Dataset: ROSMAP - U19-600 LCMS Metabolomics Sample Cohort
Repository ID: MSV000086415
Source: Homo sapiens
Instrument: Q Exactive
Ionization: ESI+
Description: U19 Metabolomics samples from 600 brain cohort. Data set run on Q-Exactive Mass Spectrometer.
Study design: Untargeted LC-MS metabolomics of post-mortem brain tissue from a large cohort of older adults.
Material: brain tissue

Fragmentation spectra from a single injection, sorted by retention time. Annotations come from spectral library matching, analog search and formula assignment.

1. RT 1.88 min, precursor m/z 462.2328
TALL, over 30%: 247.1326 [C15H19O3+] 265.1431 [C15H21O4+] | MEDIUM, 10 to 30%: 135.0803 [C9H11O+] 161.0964 [C11H13O+] 165.0909 [C10H13O2+] 175.0754 [C11H11O2+] 229.1226 [C15H17O2+] 266.1470 | SHORT, up to 10%: 54.9351 69.0342 [C4H5O+] 97.9863 113.0602 [C6H9O2+] 123.0808 [C8H11O+] 129.1021 175.1120 [C12H15O+] 203.1072 [C13H15O2+] 217.1218 [C14H17O2+]
-> Ion C21H36NO10+, likely [M+NH4]+ of C21H32O10; structure open. Estimated probability 0.95.
Ranked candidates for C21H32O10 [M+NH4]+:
  dihydrophaseic acid 4-O-glucoside, CC(C=CC1(O)C2(C)COC1(C)CC(OC1OC(CO)C(O)C(O)C1O)C2)=CC(=O)O, p=43%
  CC1C2(OC3OC(CO)C(O)C(O)C3O)CC34CC(=O)OC3(CC(O)C4C)C1(C)CO2, p=11%
  other, p=46%

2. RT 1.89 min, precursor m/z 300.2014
TALL, over 30%: 89.0602 [C4H9O2+ (piece *CCOCCO)] 133.0859 [C6H13O3+ (piece *CCOCCOCCO)] 283.1748 [C12H27O7+] | MEDIUM, 10 to 30%: 177.1120 | SHORT, up to 10%: 87.0445 90.0635 107.0705 134.0891 178.1153 195.1225 239.1486 284.1783
-> Best structure, with high confidence: Hexaethylene glycol, OCCOCCOCCOCCOCCOCCO (C12H26O7, [M+NH4]+). Estimated probability 0.94.
Ranked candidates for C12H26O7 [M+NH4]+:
  Hexaethylene glycol, OCCOCCOCCOCCOCCOCCO, p=94%
  other, p=6%

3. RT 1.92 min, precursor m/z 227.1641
TALL, over 30%: 123.0805 [C8H11O+] 125.0962 [C8H13O+] 163.9400 | MEDIUM, 10 to 30%: 71.0498 [C4H7O+] 85.0653 [C5H9O+] 90.9772 93.0702 [C7H9+] 95.0859 [C7H11+] 99.0445 [C5H7O2+] 105.9348 109.1015 [C8H13+] 128.9508 133.1012 [C10H13+] 151.1115 [C10H15O+] 186.9562 209.1533 [C13H21O2+] | SHORT, up to 10%: 69.0341 [C4H5O+] 119.0858 [C9H11+] 126.0995 149.0958 [C10H13O+] 187.9162 212.1237
-> Ion C13H23O3+, likely [M+H]+ of C13H22O3; structure open. Estimated probability 0.96.

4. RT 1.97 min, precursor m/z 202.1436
TALL, over 30%: 156.1383 [C9H18NO+] | MEDIUM, 10 to 30%: 132.9695 157.1414 | SHORT, up to 10%: 61.0404 81.0703 83.0861 [C6H11+] 90.0553 95.0860 116.9748 125.0962 [C8H13O+] 128.1437 [C8H18N+] 133.9746 138.1274 139.9821 143.1069 150.9799 160.9642 167.1067 169.0857 178.9751 184.1333 [C10H18NO2+] 202.1433 [precursor]
-> Ion formula C10H20NO3+; adduct and structure open. Estimated probability 0.99.

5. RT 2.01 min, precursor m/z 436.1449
TALL, over 30%: 69.0341 [C4H5O+] 87.0446 [C4H7O2+] 97.0288 [C5H5O2+] 115.0392 [C5H7O3+] 133.0497 [C5H9O4+] 155.0339 [C7H7O4+] | MEDIUM, 10 to 30%: 73.0291 [C3H5O2+] 85.0289 [C4H5O2+] 107.0495 [C7H7O+] 150.0761 [C5H12NO4+] 157.0494 [C7H9O4+] 211.0598 [C10H11O5+] 229.0706 [C10H13O6+] | SHORT, up to 10%: 57.0343 [C3H5O+] 81.0340 [C5H5O+] 127.0392 [C6H7O3+] 134.0535 139.0390 [C7H7O3+] 149.0232 [C8H5O3+] 247.0812 [C10H15O7+] 303.8305 395.8077
-> Ion formula C17H26NO12+; adduct and structure open. Estimated probability 0.99.

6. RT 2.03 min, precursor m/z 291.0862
TALL, over 30%: 123.0442 [C7H7O2+] 139.0389 [C7H7O3+] | MEDIUM, 10 to 30%: 147.0439 [C9H7O2+] 165.0545 [C9H9O3+] | SHORT, up to 10%: 95.0495 [C6H7O+] 119.0493 [C8H7O+] 124.0476 140.0422 148.0473 151.0389 [C8H7O3+] 153.0546 161.0598 [C10H9O2+] 163.0387 [C9H7O3+] 166.0577 169.0493 [C8H9O4+] 179.0701 [C10H11O3+] 189.0543 [C11H9O3+] 207.0651 [C11H11O4+] 208.0684 291.0855 [precursor]
-> Putatively epicatechin (C15H14O6, [M+H]+): O1c2cc(O)cc(O)c2CC(O)C1c1ccc(O)c(O)c1 Could also be 3`,4,4`,5,7-Pentahydroxyflavan (Oc1cc(O)c2c(c1)OC(c1ccc(O)c(O)c1)CC2O).

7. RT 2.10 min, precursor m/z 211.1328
TALL, over 30%: 95.0496 [C6H7O+] 99.0445 [C5H7O2+] | MEDIUM, 10 to 30%: 71.0498 [C4H7O+] 109.0651 [C7H9O+] 135.0804 [C9H11O+] 149.0598 [C9H9O2+] 151.1117 [C10H15O+] 153.0912 [C9H13O2+] 169.1223 [C10H17O2+] | SHORT, up to 10%: 88.0762 93.0703 [C7H9+] 95.0860 [C7H11+] 96.0529 100.0478 105.0338 [C7H5O+] 107.0860 [C8H11+] 133.1012 [C10H13+] 170.1252 170.9137 187.9166 193.9301 211.1322 [precursor]
-> Ion formula C12H19O3+; adduct and structure open. Estimated probability 1.00.

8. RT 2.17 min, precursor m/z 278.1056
TALL, over 30%: 122.0272 [C3H8NO2S+] 139.0753 [C8H11O2+] 157.0859 [C8H13O3+] 189.0579 [C8H13O3S+] | MEDIUM, 10 to 30%: 57.0707 [C4H9+] 76.0222 [C2H6NS+] 85.0654 [C5H9O+] 93.0703 [C7H9+] 111.0807 [C7H11O+] 132.0115 [C4H6NO2S+] 260.0948 [C11H18NO4S+] 278.1054 [precursor] | SHORT, up to 10%: 83.0132 [C4H3O2+] 95.0859 [C7H11+] 105.0009 [C3H5O2S+] 121.0650 [C8H9O+] 149.0234 [C8H5O3+] 158.0892 161.0630 [C7H13O2S+] 190.0611 214.0897 [C10H16NO2S+] 219.0569
-> Ion C11H20NO5S+, likely [M+H]+ of C11H19NO5S; structure open. Estimated probability 0.98.

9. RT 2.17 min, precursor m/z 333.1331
TALL, over 30%: 137.0597 [C8H9O2+] 167.0702 [C9H11O3+] | MEDIUM, 10 to 30%: 138.0631 | SHORT, up to 10%: 66.8825 66.9632 70.0658 72.0815 74.0971 86.0970 107.0494 [C7H7O+] 122.0364 123.0443 [C7H7O2+] 136.0414 147.0441 149.0600 151.0755 [C9H11O2+] 168.0734 211.0750 231.2804 243.1013 288.0993 319.7400
-> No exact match. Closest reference: Epiafzelechin Trimethyl Ether, COc1ccc(C2Oc3cc(OC)cc(OC)c3CC2O)cc1 ([M+H]+ 317.1384), shifted by +15.9949 (+O). Formula C18H20O6, [M+H]+. The scaffold is a hypothesis.

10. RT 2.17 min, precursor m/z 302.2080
TALL, over 30%: 70.0658 [C4H8N+] 72.0814 [C4H10N+] 86.0969 [C5H12N+] 143.1179 [C7H15N2O+] | MEDIUM, 10 to 30%: 157.1335 [C8H17N2O+] 171.1128 [C8H15N2O2+] | SHORT, up to 10%: 68.0502 [C4H6N+] 74.0971 [C4H12N+] 104.0366 107.8741 109.8659 125.0597 [C7H9O2+] 132.1021 [C6H14NO2+] 144.1212 167.0998 185.1286 [C9H17N2O2+] 189.1232 [C8H17N2O3+] 205.0971 223.1330 [C13H19O3+] 237.9082
-> Ion C14H28N3O4+, likely [M+H]+ of C14H27N3O4; structure open. Estimated probability 0.97.
Ranked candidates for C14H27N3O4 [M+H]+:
  Ala-Val-Ile, CCC(C)C(NC(=O)C(NC(=O)C(C)N)C(C)C)C(=O)O, p=17%
  Ala-Val-Leu, CC(C)CC(NC(=O)C(NC(=O)C(C)N)C(C)C)C(=O)O, p=12%
  other, p=71%

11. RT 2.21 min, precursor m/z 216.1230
TALL, over 30%: 86.0605 181.0858 [C10H13O3+] 198.1487 | MEDIUM, 10 to 30%: 87.0445 [C4H7O2+] 95.0495 [C6H7O+] 163.0751 [C10H11O2+] 182.0891 199.0963 [C10H15O4+] | SHORT, up to 10%: 95.0858 [C7H11+] 97.0652 [C6H9O+] 98.0604 99.0443 [C5H7O2+] 109.1013 [C8H13+] 111.0805 [C7H11O+] 130.1227 135.0805 [C9H11O+] 139.0752 [C8H11O2+] 153.0909 [C9H13O2+] 155.1065 [C9H15O2+] 172.1328 [C9H18NO2+] 173.1171 [C9H17O3+] 199.1520
-> Ion formula C10H18NO4+; adduct and structure open. Estimated probability 1.00.

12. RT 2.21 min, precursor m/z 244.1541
TALL, over 30%: 95.0496 [C6H7O+] 99.0444 [C5H7O2+] 109.0651 [C7H9O+] 135.0805 [C9H11O+] 153.0909 [C9H13O2+] 169.1222 [C10H17O2+] 193.1222 211.1328 | MEDIUM, 10 to 30%: 74.0970 [C4H12N+] 93.0703 [C7H9+] 95.0860 [C7H11+] 133.1012 [C10H13+] 151.1115 [C10H15O+] 175.1115 | SHORT, up to 10%: 71.0498 [C4H7O+] 91.8880 111.0805 [C7H11O+] 123.0805 [C8H11O+] 147.1166 [C11H15+] 184.1690 221.9309 235.2649
-> Ion formula C12H22NO4+; adduct and structure open. Estimated probability 0.99.

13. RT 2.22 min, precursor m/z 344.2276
TALL, over 30%: 89.0602 [C4H9O2+ (piece *CCOCCO)] 133.0859 [C6H13O3+ (piece *CCOCCOCCO)] | MEDIUM, 10 to 30%: 177.1120 [C8H17O4+ (piece *CCOCCOCCOCCO)] 327.2010 | SHORT, up to 10%: 87.0445 90.0635 134.0892 178.1155 221.1382 239.1486 283.1748 328.2044
-> Best structure, with high confidence: heptaethylene glycol, OCCOCCOCCOCCOCCOCCOCCO (C14H30O8, [M+NH4]+). Estimated probability 0.96.
Ranked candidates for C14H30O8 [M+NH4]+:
  heptaethylene glycol, OCCOCCOCCOCCOCCOCCOCCO, p=96%
  other, p=4%

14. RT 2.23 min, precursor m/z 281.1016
TALL, over 30%: 81.0341 [C5H5O+] 221.0811 [C12H13O4+] 241.0161 259.0264 263.0915 [C14H15O5+] 264.0950 265.1072 281.1013 [precursor] | MEDIUM, 10 to 30%: 55.0188 [C3H3O+] 89.0600 [C4H9O2+] 124.0226 176.0835 [C11H12O2+•] 181.0858 [C10H13O3+] 185.0813 [C9H13O4+] 191.0703 [C11H11O3+] 195.1021 [C11H15O3+] 197.0812 [C10H13O4+] 203.0697 [C12H11O3+] 220.0733 [C12H12O4+•] 223.0963 [C12H15O4+] 235.0968 [C13H15O4+] | SHORT, up to 10%: 139.0890
-> Ion C14H17O6+, likely [M+H]+ of C14H16O6; structure open. Estimated probability 0.73.
Ranked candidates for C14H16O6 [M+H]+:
  Zhepeiresinol, COc1cc(C2OCC3C(=O)OCC32)cc(OC)c1O, p=7%
  4-(3,4,5-trimethoxybenzoyl)oxolan-2-one, COc1cc(C(=O)C2COC(=O)C2)cc(OC)c1OC, p=6%
  other, p=87%

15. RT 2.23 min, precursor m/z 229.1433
TALL, over 30%: 95.0495 [C6H7O+] 99.0444 [C5H7O2+] 135.0804 [C9H11O+] | MEDIUM, 10 to 30%: 71.0498 [C4H7O+] 109.0650 [C7H9O+] 116.0708 133.1011 [C10H13+] 153.0909 [C9H13O2+] 169.1222 [C10H17O2+] 175.1116 [C12H15O+] | SHORT, up to 10%: 93.0704 [C7H9+] 95.0861 [C7H11+] 98.0606 99.0810 [C6H11O+] 100.0480 107.0858 [C8H11+] 109.1018 [C8H13+] 111.0808 [C7H11O+] 136.0840 151.1117 [C10H15O+] 193.1218 [C12H17O2+] 211.1333 [C12H19O3+]
-> Ion C12H21O4+, likely [M+H]+ of C12H20O4; structure open. Estimated probability 0.94.

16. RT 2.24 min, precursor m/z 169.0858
TALL, over 30%: 95.0859 [C7H11+] 123.0806 [C8H11O+] | MEDIUM, 10 to 30%: 79.0548 [C6H7+] 81.0704 [C6H9+] 97.0652 [C6H9O+] 105.0702 [C8H9+] 124.0839 125.0598 [C7H9O2+] 151.0753 [C9H11O2+] 169.0858 [precursor] | SHORT, up to 10%: 55.0186 [C3H3O+] 67.0549 [C5H7+] 93.0703 [C7H9+] 96.0892 99.0444 [C5H7O2+] 100.1125 107.0858 [C8H11+] 109.0650 [C7H9O+] 113.0599 128.0192 143.0702 146.0297
-> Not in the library, but it fragments like Terrein (CCCC1CC(=O)C(=O)C1=O) offset by +14.0157 = +CH2. Ion C9H13O3+, neutral C9H12O3. Suggests one more CH2 (methylated form or homolog). Treat the relationship as a lead only.

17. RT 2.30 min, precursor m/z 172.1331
TALL, over 30%: 67.0549 [C5H7+] 109.1014 [C8H13+] | MEDIUM, 10 to 30%: 155.1065 [C9H15O2+] | SHORT, up to 10%: 55.0550 59.0499 [C3H7O+] 68.0582 71.0498 81.0704 [C6H9+] 83.0861 [C6H11+] 85.0653 91.0546 95.0859 [C7H11+] 100.1125 107.9507 110.1048 111.0807 [C7H11O+] 119.0857 [C9H11+] 130.9664 137.0960 [C9H13O+] 148.9769 156.1099 172.1331 [precursor]
-> Ion C9H18NO2+, likely [M+NH4]+ of C9H14O2; structure open. Estimated probability 0.95.

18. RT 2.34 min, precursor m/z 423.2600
TALL, over 30%: 70.0658 [C4H8N+] 98.0605 [C5H8NO+] 126.0551 [C6H8NO2+] 229.1545 [C11H21N2O3+] 326.2072 [C16H28N3O4+] | MEDIUM, 10 to 30%: 167.1180 [C9H15N2O+] 195.1128 [C10H15N2O2+] 230.1587 423.2597 [precursor] | SHORT, up to 10%: 68.0506 71.0691 75.9584 82.9538 86.0970 [C5H12N+] 99.0636 109.8691 215.1681 241.8417 255.0257 327.2105 331.3399
-> Ion C21H35N4O5+, likely [M+H]+ of C21H34N4O5; structure open. Estimated probability 1.00.
Ranked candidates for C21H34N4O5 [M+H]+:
  CC(C)CC(NC(=O)C1CCCN1C(=O)C1CCCN1C(=O)C1CCCN1)C(=O)O (in silico), p=9%
  CCC(C)C(NC(=O)C1CCCN1C(=O)C1CCCN1C(=O)C1CCCN1)C(=O)O (in silico), p=9%
  other, p=82%

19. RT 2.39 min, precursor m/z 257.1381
TALL, over 30%: 133.0648 [C9H9O+] 137.0597 [C8H9O2+] 165.0910 [C10H13O2+] | MEDIUM, 10 to 30%: 105.0702 [C8H9+] 138.0631 | SHORT, up to 10%: 57.0343 [C3H5O+] 75.0448 97.0652 99.0444 111.0808 134.0680 151.0755 163.0753 [C10H11O2+] 166.0944 175.0755 177.0912 181.0856 183.1016 [C10H15O3+] 203.1064 221.1171 223.1328 257.1379 [precursor]
-> Ion C13H21O5+, likely [M+H]+ of C13H20O5; structure open. Estimated probability 0.97.
Ranked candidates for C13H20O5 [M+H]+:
  2-[4-(3-Hydroxypropyl)-2-methoxyphenoxy]-1,3-propanediol, COc1cc(CCCO)ccc1OC(CO)CO, p=18%
  other, p=82%

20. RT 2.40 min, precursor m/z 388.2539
TALL, over 30%: 89.0602 [C4H9O2+] 133.0860 [C6H13O3+] | MEDIUM, 10 to 30%: 70.0658 177.1119 [C8H17O4+] 371.2271 | SHORT, up to 10%: 51.9739 59.9061 86.0969 87.0446 90.0635 103.0305 131.0702 134.0890 146.0270 159.0764 239.1483 246.9484 279.1747 283.1743 372.2080 372.2302
-> Ion formula C16H38NO9+; adduct and structure open. Estimated probability 0.99.
